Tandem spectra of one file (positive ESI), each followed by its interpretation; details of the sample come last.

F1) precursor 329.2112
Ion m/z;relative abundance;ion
70.0655;11;
84.0811;12;
86.0965;29;
119.0856;10;C9H11+
121.1015;13;C9H13+
133.1015;18;C10H13+
135.1170;12;C10H15+
145.1013;19;C11H13+
147.1175;20;C11H15+
159.1170;24;C12H15+
185.1326;10;C14H17+
239.1795;13;C18H23+ (loss of C3H6O3)
253.1956;53;C19H25+ (loss of C2H4O3)
254.2032;100;C19H26+•
255.2071;19;
265.1960;10;C20H25+ (loss of CH2O2 + H2O)
311.2006;25;C21H27O2+ (loss of H2O)
329.2113;88;C21H29O3+ precursor
Call: Level 4: C21H29O3+. Eluted at 179 s.

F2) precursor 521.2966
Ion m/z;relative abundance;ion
70.0655;12;C4H8N+
72.0811;7;C4H10N+
84.0810;3;
86.0966;21;C5H12N+
100.0758;19;C5H10NO+
116.0708;36;C5H10NO2+
118.0864;100;C5H12NO2+
120.0810;23;C8H10N+
128.0709;4;C6H10NO2+
129.1030;3;
145.0972;6;C6H13N2O2+
160.0345;4;
231.1707;66;C11H23N2O3+
232.1740;2;
259.1658;30;C12H23N2O4+
263.1393;27;C14H19N2O3+
264.1428;3;
406.2342;11;C21H32N3O5+
Call: Ion C26H41N4O7+, likely [M+H]+ of C26H40N4O7; structure open. Confidence 0.99. Eluted at 181 s.

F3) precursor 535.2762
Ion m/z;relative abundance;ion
70.0656;19;C4H8N+
72.0812;13;C4H10N+
84.0811;6;C5H10N+
86.0602;19;C4H8NO+
86.0966;70;C5H12N+
110.0717;8;C5H8N3+
116.0708;91;C5H10NO2+
120.0810;68;C8H10N+
132.0657;80;C5H10NO3+
148.0041;10;
159.0766;11;C6H11N2O3+
201.1233;5;C9H17N2O3+
245.1500;100;C11H21N2O4+
246.1524;6;
263.1394;64;C14H19N2O3+
264.1424;7;
273.1448;56;C12H21N2O5+
420.2137;3;
Call: Ion C26H39N4O8+, likely [M+H]+ of C26H38N4O8; structure open. Confidence 0.94. Eluted at 184 s.

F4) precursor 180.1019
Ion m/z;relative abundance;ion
56.9652;2;
81.0702;1;C6H9+ (loss of C4H5NO2)
93.0701;1;C7H9+ (loss of C3H5NO2)
107.0733;1;
110.0966;3;C7H12N+ (loss of C3H2O2)
119.0857;1;C9H11+ (loss of CH3NO2)
120.0810;14;C8H10N+ (loss of C2H4O2)
121.0890;8;C8H11N+•
134.0968;2;C9H12N+ (loss of CH2O2)
136.1127;4;C9H14N+ (loss of CO2)
138.0916;16;C8H12NO+ (loss of C2H2O)
139.0943;1;
152.1075;1;C9H14NO+ (loss of CO)
157.0171;1;
162.0915;5;C10H12NO+ (loss of H2O)
174.9855;2;
175.0281;2;
180.1023;100;C10H14NO2+ precursor
Call: The ion is C10H14NO2+. Confidence 0.99. Eluted at 188 s.

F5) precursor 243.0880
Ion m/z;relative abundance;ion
56.9164;1;
57.9355;1;
70.0654;4;
86.0966;9;
172.0872;18;C10H10N3+ (loss of C2HNO2)
174.1037;2;
200.0821;3;C11H10N3O+ (loss of HNCO)
216.0772;13;C11H10N3O2+ (loss of HCN)
243.0880;100;C12H11N4O2+ precursor
Call: [M+H]+ of C12H10N4O2: lumichrome, Cc1cc2nc3[nH]c(=O)[nH]c(=O)c3nc2cc1C. Confidence 0.90. Eluted at 189 s.
Candidates for C12H10N4O2 [M+H]+, with the chance of each: 0.90 lumichrome, Cc1cc2nc3[nH]c(=O)[nH]c(=O)c3nc2cc1C; 0.10 not listed

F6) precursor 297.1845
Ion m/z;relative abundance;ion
70.0653;14;
79.0544;7;C6H7+
86.0967;23;
105.0700;7;C8H9+
119.0855;9;C9H11+
145.1018;8;C11H13+
162.0376;11;
169.1017;9;C13H13+
171.1168;9;C13H15+
181.0987;8;
195.1175;6;C15H15+
209.1328;10;C16H17+ (loss of C4H8O2)
241.1959;26;C18H25+ (loss of C2O2)
250.0541;7;
251.1792;100;C19H23+ (loss of CH2O2)
254.9027;7;
269.1903;14;C19H25O+ (loss of CO)
297.1852;85;C20H25O2+ precursor
Call: The ion is best explained as C20H25O2+. Eluted at 190 s.

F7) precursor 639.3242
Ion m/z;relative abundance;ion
70.0655;37;C4H8N+
86.0966;78;C5H12N+
116.0708;100;C5H10NO2+
120.0811;59;C8H10N+
200.0920;19;C9H14NO4+
218.1030;23;C9H16NO5+
221.1280;27;C12H17N2O2+
236.1132;36;C9H18NO6+
251.1391;27;C13H19N2O3+
263.1394;87;C14H19N2O3+
265.1547;41;C14H21N2O3+
279.1338;25;C14H19N2O4+
293.1497;36;C15H21N2O4+
295.1653;69;C15H23N2O4+
313.1763;37;C15H25N2O5+
323.1606;43;C16H23N2O5+
331.1871;25;C15H27N2O6+
349.1975;20;C15H29N2O7+
Call: Ion C30H47N4O11+, likely [M+H]+ of C30H46N4O11; structure open. Confidence 0.95. Eluted at 190 s.
Candidates for C30H46N4O11 [M+H]+, with the chance of each: 0.18 CC(C)CC(NC(=O)C(NCC(=O)C(O)C(O)C(O)CO)C(C)O)C(=O)NC(Cc1ccccc1)C(=O)N1CCCC1C(=O)O (in silico); 0.82 not listed

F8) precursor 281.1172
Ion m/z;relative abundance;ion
72.0810;1;
107.0493;66;C7H7O+
108.0524;1;
120.0813;1;
131.0493;1;
133.0650;21;C9H9O+
145.0648;16;C10H9O+
159.0805;4;C11H11O+
161.0600;17;C10H9O2+
187.0756;29;C12H11O2+ (loss of C6H6O)
221.0958;3;C16H13O+ (loss of C2H4O2)
235.1122;4;C17H15O+ (loss of CH2O2)
237.0919;1;
239.1074;8;C16H15O2+ (loss of C2H2O)
245.0967;2;
263.1066;28;C18H15O2+ (loss of H2O)
264.1099;3;
281.1172;100;C18H17O3+ precursor
Call: The ion is C18H17O3+. Confidence 1.00. Eluted at 191 s.

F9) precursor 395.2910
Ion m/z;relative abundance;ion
70.0656;15;C4H8N+
72.0811;62;C4H10N+
81.0701;11;C6H9+
84.0809;9;C5H10N+
86.0965;17;C5H12N+
93.0700;9;C7H9+
95.0856;10;C7H11+
121.1014;12;C9H13+
225.1642;10;
243.1744;9;
253.1592;11;
271.1686;12;
342.2436;25;C22H32NO2+ (loss of 2 H2O + NH3)
359.2705;28;C22H35N2O2+ (loss of 2 H2O)
360.2526;17;C22H34NO3+ (loss of H2O + NH3)
377.2807;100;C22H37N2O3+ (loss of H2O)
378.2828;11;
395.2915;47;C22H39N2O4+ precursor
Call: Ion C22H39N2O4+, likely [M+H]+ of C22H38N2O4; structure open. Confidence 0.94. Eluted at 197 s.

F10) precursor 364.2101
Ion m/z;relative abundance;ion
55.0545;2;C4H7+
69.0702;1;
70.0654;9;C4H8N+
72.0808;2;C4H10N+
79.0322;2;
84.0808;3;C5H10N+
86.0966;20;C5H12N+
110.0713;12;
120.0805;8;C8H10N+
126.1524;2;
154.0836;2;C6H13NNaO2+
166.0610;2;
233.1154;6;C12H18NaO3+
251.1254;11;C12H20NaO4+
343.3650;2;
346.1994;39;C18H29NNaO4+ (loss of H2O)
364.2101;100;C18H31NNaO5+ precursor
Call: Ion C18H31NNaO5+, likely [M+Na]+ of C18H31NO5; structure open. Confidence 0.97. Eluted at 197 s.

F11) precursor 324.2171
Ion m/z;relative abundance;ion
70.0654;9;
86.0966;100;C5H12N+
91.0543;19;C7H7+
93.0700;6;C7H9+
105.0700;20;C8H9+
128.1071;11;C7H14NO+
131.0857;17;C10H11+
132.1021;62;C6H14NO2+
133.1013;54;C10H13+
147.1172;42;C11H15+
151.1119;42;C10H15O+
175.1118;16;C12H15O+
193.1225;17;C12H17O2+
202.0842;6;
260.2014;11;C17H26NO+ (loss of CH2O2 + H2O)
278.2109;22;C17H28NO2+ (loss of CH2O2)
306.2057;10;C18H28NO3+ (loss of H2O)
324.2179;10;C18H30NO4+ precursor
Call: [M+H]+ of JA-L-Ile (C18H29NO4); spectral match. CCC=CCC1C(=O)CCC1CC(=O)NC(C(=O)O)C(C)CC A positional isomer or stereoisomer could give the same spectrum. Eluted at 197 s.

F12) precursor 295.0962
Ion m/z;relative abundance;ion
107.0492;3;C7H7O+
145.0648;1;
173.0598;2;
197.0966;1;
207.0806;3;C15H11O+ (loss of C3H4O3)
210.0676;1;
221.0963;17;C16H13O+ (loss of C2H2O3)
222.0994;1;
225.0912;9;C15H13O2+ (loss of C3H2O2)
231.0811;1;
239.1060;1;
249.0911;28;C17H13O2+ (loss of CH2O2)
250.0944;3;
253.0862;3;C16H13O3+ (loss of C2H2O)
267.1016;61;C17H15O3+ (loss of CO)
268.1048;6;
277.0858;9;C18H13O3+ (loss of H2O)
295.0963;100;C18H15O4+ precursor
Call: The ion is C18H15O4+. Confidence 1.00. Eluted at 199 s.

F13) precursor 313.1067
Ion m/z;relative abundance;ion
107.0494;4;C7H7O+
207.0803;6;C15H11O+
211.0760;3;
221.0967;17;C16H13O+ (loss of C2H4O4)
223.0763;2;
225.0914;23;C15H13O2+ (loss of C3H4O3)
239.1070;3;
249.0912;33;C17H13O2+ (loss of CH2O2 + H2O)
250.0950;3;
253.0861;39;C16H13O3+ (loss of C2H4O2)
254.0905;3;
267.1017;61;C17H15O3+ (loss of CH2O2)
268.1056;5;
271.0969;2;
277.0853;8;C18H13O3+ (loss of 2 H2O)
295.0965;100;C18H15O4+ (loss of H2O)
296.0992;10;
313.1068;44;C18H17O5+ precursor
Call: Ion C18H17O5+, likely [M+H]+ of C18H16O5; structure open. Confidence 0.90. Eluted at 199 s.

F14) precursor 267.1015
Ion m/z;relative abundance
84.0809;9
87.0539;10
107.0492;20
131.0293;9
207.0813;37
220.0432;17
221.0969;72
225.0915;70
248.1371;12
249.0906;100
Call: No annotation. Eluted at 199 s.

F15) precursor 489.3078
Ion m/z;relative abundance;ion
69.0703;2;
70.0655;11;C4H8N+
72.0811;4;C4H10N+
84.0809;3;
86.0966;100;C5H12N+
104.0530;5;
116.0708;35;C5H10NO2+
120.0810;43;C8H10N+
121.0845;2;
199.1808;3;
229.1550;18;C11H21N2O3+
233.1652;59;C14H21N2O+
234.1685;3;
261.1599;49;C15H21N2O2+
262.1625;2;
263.1410;5;
374.2466;3;
489.3129;2;C26H41N4O5+ precursor
Call: The ion is C26H41N4O5+. Class: Polypeptides. Confidence 1.00. Eluted at 206 s.

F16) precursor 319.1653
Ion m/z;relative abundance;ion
106.0653;1;
116.0714;1;
124.0760;6;C7H10NO+
126.0918;1;
132.0811;2;
135.0676;2;
148.0758;86;C9H10NO+
149.0811;4;
166.0865;100;C9H12NO2+
176.0708;2;
194.0813;60;C10H12NO3+
195.0855;2;
231.1498;5;C14H19N2O+ (loss of C3H4O3)
259.1436;6;C15H19N2O2+ (loss of C2H4O2)
273.1599;28;C16H21N2O2+ (loss of CH2O2)
291.1703;3;
301.1538;12;C17H21N2O3+ (loss of H2O)
319.1657;2;C17H23N2O4+ precursor
Call: Ion C17H23N2O4+, likely [M+H]+ of C17H22N2O4; structure open. Confidence 0.96. Eluted at 207 s.

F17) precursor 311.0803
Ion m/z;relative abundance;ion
65.0389;2;C5H5+
68.0498;4;
92.0495;17;C6H6N+
108.0444;37;C6H6NO+
110.0602;4;C6H8NO+
127.0502;2;C5H7N2O2+
154.0613;4;C6H8N3O2+
155.0690;6;
156.0115;71;C6H6NO2S+
156.0769;92;C6H10N3O2+
157.0152;2;
157.0809;3;
173.0584;3;
218.0233;11;C6H8N3O4S+ (loss of C6H7N)
230.0800;3;
236.0337;5;
245.1034;18;C12H13N4O2+ (loss of H2O2S)
311.0806;100;C12H15N4O4S+ precursor
Call: Neutral formula C12H14N4O4S ([M+H]+); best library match Sulfadimethoxine, SMILES COc1cc(NS(=O)(=O)c2ccc(N)cc2)nc(OC)n1. Could also be Sulfadoxine (COc1ncnc(NS(=O)(=O)c2ccc(N)cc2)c1OC). Eluted at 210 s.

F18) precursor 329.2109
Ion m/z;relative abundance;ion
105.0701;6;C8H9+
121.1014;14;C9H13+
135.1169;9;C10H15+
145.1015;15;C11H13+
147.1170;35;C11H15+
157.1012;10;C12H13+
159.1171;24;C12H15+
161.1327;6;C12H17+
173.1327;6;C13H17+
233.1176;14;C14H17O3+ (loss of C7H12)
239.1794;11;C18H23+ (loss of C3H6O3)
253.1953;76;C19H25+ (loss of C2H4O3)
254.2029;100;C19H26+•
255.2079;14;
265.1954;10;C20H25+ (loss of CH2O2 + H2O)
283.2052;12;C20H27O+ (loss of CH2O2)
311.2014;10;C21H27O2+ (loss of H2O)
329.2114;91;C21H29O3+ precursor
Call: The ion is C21H29O3+. Confidence 1.00. Eluted at 210 s.

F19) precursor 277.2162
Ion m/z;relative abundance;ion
55.0549;7;C4H7+
67.0546;23;C5H7+
69.0702;6;C5H9+
79.0546;20;C6H7+
81.0703;25;C6H9+
91.0547;12;C7H7+
93.0701;41;C7H9+
95.0856;25;C7H11+
105.0701;14;C8H9+
107.0856;28;C8H11+
109.1015;14;C8H13+
119.0857;12;C9H11+
121.1014;45;C9H13+
135.1170;44;C10H15+
149.1329;21;C11H17+
161.1326;6;C12H17+
259.2061;13;C18H27O+ (loss of H2O)
277.2164;100;C18H29O2+ precursor
Call: The ion is C18H29O2+. Confidence 1.00. Eluted at 212 s.

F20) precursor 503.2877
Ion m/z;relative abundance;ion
70.0654;19;C4H8N+
72.0812;10;C4H10N+
84.0448;4;C4H6NO+
84.0809;12;C5H10N+
86.0965;30;C5H12N+
110.0715;12;C5H8N3+
112.1122;13;C7H14N+
116.0708;56;C5H10NO2+
120.0809;52;C8H10N+
131.0705;11;C6H11O3+
136.0755;9;C8H10NO+
137.0604;3;
169.1336;31;C9H17N2O+
197.1286;10;C10H17N2O2+
213.1601;100;C11H21N2O2+
241.1550;58;C12H21N2O3+
263.1391;53;C14H19N2O3+
388.2232;5;C21H30N3O4+
Call: The ion is C26H39N4O6+. Confidence 0.96. Eluted at 217 s.

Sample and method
Source: Mus musculus
MS platform: Q Exactive
Method: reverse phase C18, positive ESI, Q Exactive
Extract: methanol-water (1:1)
Data set: ABX 3D Mouse Plates 1-16
Repository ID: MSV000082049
